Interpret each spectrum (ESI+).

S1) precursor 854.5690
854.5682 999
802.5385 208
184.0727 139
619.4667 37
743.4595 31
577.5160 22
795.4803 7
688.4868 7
Fragments are those of a phosphatidylcholine. Mass fits PC 42:10, C50H80NO8P, as [M+H]+. RT 344 s.
Peaks: m/z 184.0727 C5H15NO4P+; m/z 577.5160 C37H69O4+; m/z 743.4595 C43H68O8P+ (loss of C7H13N); m/z 802.5385 C46H77NO8P+ (loss of C4H4); m/z 854.5682 C50H81NO8P+ precursor

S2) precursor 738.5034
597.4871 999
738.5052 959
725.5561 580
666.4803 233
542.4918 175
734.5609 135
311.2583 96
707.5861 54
[M+H]+ of PE 36:5, C41H72NO8P (rule-based lipid annotation). Only the total of carbons and double bonds is known. RT 351 s.
Peaks: m/z 311.2583 C19H35O3+; m/z 542.4918 C36H64NO2+ (loss of C5H9O6P); m/z 597.4871 C39H65O4+ (loss of C2H8NO4P); m/z 738.5052 C41H73NO8P+ precursor

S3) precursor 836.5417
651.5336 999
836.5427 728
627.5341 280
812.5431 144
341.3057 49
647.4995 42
phosphatidylserine; PS 40:6; C46H78NO10P; [M+H]+. Only the total of carbons and double bonds is known. RT 352 s.
Peaks: m/z 341.3057 C21H41O3+; m/z 627.5341 C41H71O4+; m/z 836.5427 C46H79NO10P+ precursor

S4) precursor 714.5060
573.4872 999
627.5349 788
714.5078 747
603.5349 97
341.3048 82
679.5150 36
Level 3: PE 34:3 | C39H72NO8P | [M+H]+. Only the total of carbons and double bonds is known. RT 354 s.
Peaks: m/z 341.3048 C21H41O3+; m/z 573.4872 C37H65O4+ (loss of C2H8NO4P); m/z 714.5078 C39H73NO8P+ precursor

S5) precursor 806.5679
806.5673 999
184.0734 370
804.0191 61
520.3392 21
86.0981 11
Level 3: PC 38:6 | C46H80NO8P | [M+H]+. Sum composition; the individual chains are not resolved. RT 354 s.
Peaks: m/z 184.0734 C5H15NO4P+; m/z 520.3392 C26H51NO7P+; m/z 806.5673 C46H81NO8P+ precursor

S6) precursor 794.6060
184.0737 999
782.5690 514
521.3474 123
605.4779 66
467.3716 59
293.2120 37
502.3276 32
Lipid: PC O-38:5 (C46H84NO7P, [M+H]+). RT 356 s.
Peaks: m/z 184.0737 C5H15NO4P+

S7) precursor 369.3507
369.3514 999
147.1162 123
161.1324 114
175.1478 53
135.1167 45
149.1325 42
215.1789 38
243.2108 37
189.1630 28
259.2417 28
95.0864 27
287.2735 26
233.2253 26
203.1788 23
Ion formula C27H45+; adduct and structure open. Likely class: Steroids and steroid derivatives. RT 361 s.
Peaks: m/z 95.0864 C7H11+; m/z 135.1167 C10H15+; m/z 147.1162 C11H15+; m/z 149.1325 C11H17+; m/z 161.1324 C12H17+; m/z 175.1478 C13H19+ (loss of C14H26); m/z 189.1630 C14H21+ (loss of C13H24); m/z 203.1788 C15H23+ (loss of C12H22); m/z 215.1789 C16H23+ (loss of C11H22); m/z 233.2253 C17H29+ (loss of C10H16); m/z 243.2108 C18H27+ (loss of C9H18); m/z 259.2417 C19H31+ (loss of C8H14); m/z 287.2735 C21H35+ (loss of C6H10); m/z 369.3514 C27H45+ precursor

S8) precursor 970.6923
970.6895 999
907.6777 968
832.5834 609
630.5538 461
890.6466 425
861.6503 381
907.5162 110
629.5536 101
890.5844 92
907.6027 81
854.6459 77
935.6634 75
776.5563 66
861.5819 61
Not annotated. RT 365 s.

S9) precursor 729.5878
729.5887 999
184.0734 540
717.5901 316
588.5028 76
[M+H]+ of SM 36:2;O2, C41H81N2O6P (rule-based lipid annotation). Only the total of carbons and double bonds is known. RT 369 s.
Peaks: m/z 184.0734 C5H15NO4P+; m/z 729.5887 C41H82N2O6P+ precursor

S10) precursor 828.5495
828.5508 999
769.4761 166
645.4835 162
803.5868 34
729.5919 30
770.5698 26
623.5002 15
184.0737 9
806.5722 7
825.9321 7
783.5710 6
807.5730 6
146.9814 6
Likely formula C46H80NO8P ([M+Na]+, ion C46H80NNaO8P+). Likely class: Glycerophospholipids. RT 370 s.
Peaks: m/z 769.4761 C43H71NaO8P+ (loss of C3H9N); m/z 828.5508 C46H80NNaO8P+ precursor

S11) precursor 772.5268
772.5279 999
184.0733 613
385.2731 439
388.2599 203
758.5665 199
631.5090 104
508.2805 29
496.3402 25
Ion formula C45H75NO7P+; adduct and structure open. Likely class: Glycerophospholipids. RT 374 s.
Peaks: m/z 184.0733 C5H15NO4P+; m/z 388.2599 C20H39NO4P+; m/z 508.2805 C27H43NO6P+; m/z 631.5090 C43H67O3+ (loss of C2H8NO4P); m/z 772.5279 C45H75NO7P+ precursor

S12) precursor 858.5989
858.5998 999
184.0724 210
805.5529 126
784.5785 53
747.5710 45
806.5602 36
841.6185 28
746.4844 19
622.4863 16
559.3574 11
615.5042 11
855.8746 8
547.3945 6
[M+H]+ of PC 42:8, C50H84NO8P (rule-based lipid annotation). Only the total of carbons and double bonds is known. RT 382 s.
Peaks: m/z 184.0724 C5H15NO4P+; m/z 559.3574 C33H52O5P+; m/z 622.4863 C40H64NO4+; m/z 747.5710 C45H80O6P+ (loss of C5H5NO2); m/z 805.5529 C50H78O6P+ (loss of 2 H2O + NH3); m/z 858.5998 C50H85NO8P+ precursor

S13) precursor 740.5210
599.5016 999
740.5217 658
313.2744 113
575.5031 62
Level 3: PE 36:4 | C41H74NO8P | [M+H]+. RT 384 s.
Peaks: m/z 313.2744 C19H37O3+; m/z 575.5031 C37H67O4+ (loss of C4H8NO4P); m/z 599.5016 C39H67O4+ (loss of C2H8NO4P); m/z 740.5217 C41H75NO8P+ precursor

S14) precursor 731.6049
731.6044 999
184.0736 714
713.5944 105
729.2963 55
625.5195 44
Level 3: SM 36:1;O2 | C41H83N2O6P | [M+H]+. Sum composition; the individual chains are not resolved. RT 388 s.
Peaks: m/z 184.0736 C5H15NO4P+; m/z 713.5944 C41H82N2O5P+ (loss of H2O); m/z 731.6044 C41H84N2O6P+ precursor

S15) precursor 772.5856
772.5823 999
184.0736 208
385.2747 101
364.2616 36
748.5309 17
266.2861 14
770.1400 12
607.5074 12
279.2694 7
Ion formula probably C43H83NO8P+. RT 391 s.
Peaks: m/z 184.0736 C5H15NO4P+; m/z 266.2861 C18H36N+; m/z 772.5823 C43H83NO8P+ precursor

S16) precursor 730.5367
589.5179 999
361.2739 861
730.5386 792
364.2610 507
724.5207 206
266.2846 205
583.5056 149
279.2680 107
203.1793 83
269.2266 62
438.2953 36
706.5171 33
Fragments are those of a phosphatidylethanolamine. Mass fits PE 35:2, C40H76NO8P, as [M+H]+. Sum composition; the individual chains are not resolved. RT 399 s.
Peaks: m/z 203.1793 C15H23+; m/z 266.2846 C18H36N+; m/z 269.2266 C20H29+; m/z 279.2680 C19H35O+; m/z 361.2739 C23H37O3+; m/z 583.5056 C39H67O3+ (loss of CH10NO5P); m/z 589.5179 C38H69O4+ (loss of C2H8NO4P); m/z 730.5386 C40H77NO8P+ precursor

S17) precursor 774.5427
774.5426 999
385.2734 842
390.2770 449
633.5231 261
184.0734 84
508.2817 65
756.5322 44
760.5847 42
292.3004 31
Ion formula C45H77NO7P+; adduct and structure open. Likely class: Glycerophospholipids. RT 399 s.
Peaks: m/z 184.0734 C5H15NO4P+; m/z 508.2817 C27H43NO6P+; m/z 756.5322 C45H75NO6P+ (loss of H2O); m/z 774.5426 C45H77NO7P+ precursor

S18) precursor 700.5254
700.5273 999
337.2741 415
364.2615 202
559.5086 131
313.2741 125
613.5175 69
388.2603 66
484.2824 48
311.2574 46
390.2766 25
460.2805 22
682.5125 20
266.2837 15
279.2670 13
Ion formula C39H75NO7P+; adduct and structure open. Likely class: Glycerophospholipids. RT 401 s.
Peaks: m/z 311.2574 C19H35O3+; m/z 313.2741 C19H37O3+; m/z 337.2741 C21H37O3+; m/z 388.2603 C20H39NO4P+; m/z 390.2766 C20H41NO4P+; m/z 460.2805 C23H43NO6P+; m/z 559.5086 C37H67O3+ (loss of C2H8NO4P); m/z 682.5125 C39H73NO6P+ (loss of H2O); m/z 700.5273 C39H75NO7P+ precursor

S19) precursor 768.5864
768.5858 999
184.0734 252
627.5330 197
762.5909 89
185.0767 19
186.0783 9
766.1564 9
[M+H]+ of PC O-36:4, C44H82NO7P (rule-based lipid annotation). Only the total of carbons and double bonds is known. RT 402 s.
Peaks: m/z 184.0734 C5H15NO4P+; m/z 627.5330 C41H71O4+ (loss of C3H12NO3P); m/z 768.5858 C44H83NO7P+ precursor

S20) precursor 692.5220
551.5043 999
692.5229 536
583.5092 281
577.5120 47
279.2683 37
Level 3: PE 32:0 | C37H74NO8P | [M+H]+. Only the total of carbons and double bonds is known. RT 404 s.
Peaks: m/z 551.5043 C35H67O4+ (loss of C2H8NO4P); m/z 692.5229 C37H75NO8P+ precursor

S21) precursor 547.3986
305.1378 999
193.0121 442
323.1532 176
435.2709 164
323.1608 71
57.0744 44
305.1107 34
Tentative: Tris(2-ethylhexyl)trimellitate (C33H54O6, [M+H]+), CCCCC(CC)COC(=O)c1ccc(C(=O)OCC(CC)CCCC)c(C(=O)OCC(CC)CCCC)c1, or a close isomer. RT 406 s.
Peaks: m/z 193.0121 C9H5O5+; m/z 305.1378 C17H21O5+; m/z 435.2709 C25H39O6+ (loss of C8H16)

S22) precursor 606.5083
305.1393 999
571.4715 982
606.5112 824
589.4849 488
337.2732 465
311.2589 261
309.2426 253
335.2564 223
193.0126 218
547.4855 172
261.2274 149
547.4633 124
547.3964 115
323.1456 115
Level 3: DG 34:4 | C37H64O5 | [M+NH4]+. Only the total of carbons and double bonds is known. RT 406 s.
Peaks: m/z 309.2426 C19H33O3+; m/z 311.2589 C19H35O3+; m/z 335.2564 C21H35O3+; m/z 337.2732 C21H37O3+; m/z 571.4715 C37H63O4+ (loss of H2O + NH3); m/z 589.4849 C37H65O5+ (loss of NH3); m/z 606.5112 C37H68NO5+ precursor

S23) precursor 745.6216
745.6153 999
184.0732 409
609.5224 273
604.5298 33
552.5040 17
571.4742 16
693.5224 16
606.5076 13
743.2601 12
[M+H]+ of SM 37:1;O2, C42H85N2O6P (rule-based lipid annotation). RT 406 s.
Peaks: m/z 184.0732 C5H15NO4P+; m/z 745.6153 C42H86N2O6P+ precursor

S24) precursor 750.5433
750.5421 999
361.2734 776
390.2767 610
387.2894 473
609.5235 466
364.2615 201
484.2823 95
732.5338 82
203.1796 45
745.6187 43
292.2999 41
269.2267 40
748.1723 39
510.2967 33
Likely formula C43H76NO7P ([M+H]+, ion C43H77NO7P+). Likely class: Glycerophospholipids. RT 407 s.
Peaks: m/z 203.1796 C15H23+; m/z 269.2267 C20H29+; m/z 292.2999 C20H38N+; m/z 361.2734 C23H37O3+; m/z 387.2894 C25H39O3+; m/z 484.2823 C25H43NO6P+; m/z 510.2967 C27H45NO6P+; m/z 609.5235 C41H69O3+ (loss of C2H8NO4P); m/z 732.5338 C43H75NO6P+ (loss of H2O); m/z 750.5421 C43H77NO7P+ precursor

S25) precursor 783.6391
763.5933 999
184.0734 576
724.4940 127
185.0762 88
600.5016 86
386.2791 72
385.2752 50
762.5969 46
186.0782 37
Fragments are those of a sphingomyelin. Mass fits SM 40:3;O2, C45H87N2O6P, as [M+H]+. RT 407 s.
Peaks: m/z 184.0734 C5H15NO4P+

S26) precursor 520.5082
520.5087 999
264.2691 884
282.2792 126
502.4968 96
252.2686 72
Ion formula C34H66NO2+; adduct and structure open. RT 408 s.
Peaks: m/z 252.2686 C17H34N+; m/z 264.2691 C18H34N+; m/z 282.2792 C18H36NO+; m/z 502.4968 C34H64NO+ (loss of H2O); m/z 520.5087 C34H66NO2+ precursor

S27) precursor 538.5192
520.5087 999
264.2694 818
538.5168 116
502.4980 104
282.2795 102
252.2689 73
Head-group and chain ions give ceramide: Cer 18:1;O2/16:0, C34H67NO3, [M+H]+. RT 408 s.
Peaks: m/z 252.2689 C17H34N+; m/z 264.2694 C18H34N+; m/z 282.2795 C18H36NO+; m/z 502.4980 C34H64NO+ (loss of 2 H2O); m/z 520.5087 C34H66NO2+ (loss of H2O); m/z 538.5168 C34H68NO3+ precursor

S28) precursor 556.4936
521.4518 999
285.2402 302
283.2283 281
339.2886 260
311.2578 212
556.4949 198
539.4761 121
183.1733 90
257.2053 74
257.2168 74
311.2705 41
DG 30:1, C33H62O5, [M+NH4]+; diacylglycerol by its class-specific fragments. RT 411 s.
Peaks: m/z 183.1733 C12H23O+; m/z 283.2283 C17H31O3+; m/z 311.2578 C19H35O3+; m/z 339.2886 C21H39O3+; m/z 556.4949 C33H66NO5+ precursor

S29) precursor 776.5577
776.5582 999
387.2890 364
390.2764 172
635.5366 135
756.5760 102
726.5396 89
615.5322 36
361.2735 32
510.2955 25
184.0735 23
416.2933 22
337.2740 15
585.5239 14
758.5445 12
Ion formula C45H79NO7P+; adduct and structure open. Likely class: Glycerophospholipids. RT 411 s.
Peaks: m/z 184.0735 C5H15NO4P+; m/z 337.2740 C21H37O3+; m/z 361.2735 C23H37O3+; m/z 387.2890 C25H39O3+; m/z 510.2955 C27H45NO6P+; m/z 615.5322 C40H71O4+ (loss of C5H8NO3P); m/z 726.5396 C41H77NO7P+ (loss of C4H2); m/z 776.5582 C45H79NO7P+ precursor

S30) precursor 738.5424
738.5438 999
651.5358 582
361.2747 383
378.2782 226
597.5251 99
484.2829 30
Likely formula C42H76NO7P ([M+H]+, ion C42H77NO7P+). Likely class: Glycerophospholipids. RT 413 s.
Peaks: m/z 361.2747 C23H37O3+; m/z 484.2829 C25H43NO6P+; m/z 597.5251 C40H69O3+ (loss of C2H8NO4P); m/z 738.5438 C42H77NO7P+ precursor

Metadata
Sample origin: Rattus norvegicus
Preparation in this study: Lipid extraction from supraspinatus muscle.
Sample metadata: material: supraspinatus muscle; time: 60 days after surgery; health: rotator cuff tear; setting: left shoulder
Title: Metabolomics Workbench ST000666 - GNPS - Rat Rotator Cuff Lipidomics
MassIVE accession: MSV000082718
